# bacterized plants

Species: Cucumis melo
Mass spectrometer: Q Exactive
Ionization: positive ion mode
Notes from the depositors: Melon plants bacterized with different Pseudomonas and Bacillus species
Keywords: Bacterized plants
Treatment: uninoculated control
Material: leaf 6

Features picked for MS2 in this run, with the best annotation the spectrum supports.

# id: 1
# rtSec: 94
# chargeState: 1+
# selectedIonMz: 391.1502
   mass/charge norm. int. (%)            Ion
      149.0235              9      C8H5O3+
      162.0528             11
      179.0554             12     C6H11O6+
      204.0634             11
      206.0427             13
      220.0580              3
      221.0655              6     C8H13O7+
      234.0738              9
      235.0814              3     C9H15O7+
      299.0995              1
      331.1260              3
      359.1224              3 C18H19N2O6+ loss of CH4O
      373.1376              7
      391.1497            100 C19H23N2O7+ (precursor)
Annotation: C19H23N2O7+ fits the precursor and fragments; [M+H]+ of C19H22N2O7. Structure not assigned.

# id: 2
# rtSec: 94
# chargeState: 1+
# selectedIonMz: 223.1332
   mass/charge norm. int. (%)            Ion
       83.0493             13       C5H7O+
       91.0543             16        C7H7+
       93.0700             76        C7H9+
       95.0492             11       C6H7O+
      107.0854              9       C8H11+
      121.0648            100       C8H9O+
      127.0752              9 C7H11O2+ loss of C6H8O
      149.0962             19
      159.1169             18 C12H15+ loss of CH2O2 + H2O
      175.1117              9 C12H15O+ loss of CH4O2
      177.1279              8 C12H17O+ loss of CH2O2
      187.1116             12 C13H15O+ loss of 2 H2O
      205.1226             16 C13H17O2+ loss of H2O
      223.1324             18 C13H19O3+ (precursor)
Annotation: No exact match. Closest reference: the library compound, CC(=O)CCCCC(=O)CCCCC(=O)O ([M+H-H2O]+ 211.1329), shifted by +12.0000 (+C). Ion formula C13H19O3+. The formula is firmer than the structure.

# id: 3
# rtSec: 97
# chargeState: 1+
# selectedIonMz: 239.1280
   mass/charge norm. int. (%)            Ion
       81.0700             46        C6H9+
       83.0492             24       C5H7O+
       93.0699             42        C7H9+
       97.0648             19       C6H9O+
      109.0648             29       C7H9O+
      137.0597             82      C8H9O2+
      147.1168             14 C11H15+ loss of C2H4O4
      173.0961             18 C12H13O+ loss of CH6O3
      175.1118             18 C12H15O+ loss of CH2O2 + H2O
      179.1066             16 C11H15O2+ loss of C2H4O2
      191.1063             20 C12H15O2+ loss of CH4O2
      203.1067             16 C13H15O2+ loss of 2 H2O
      221.1171             33 C13H17O3+ loss of H2O
      239.1277            100 C13H19O4+ (precursor)
Annotation: Likely formula C13H18O4 ([M+H]+, ion C13H19O4+). (p = 0.76)
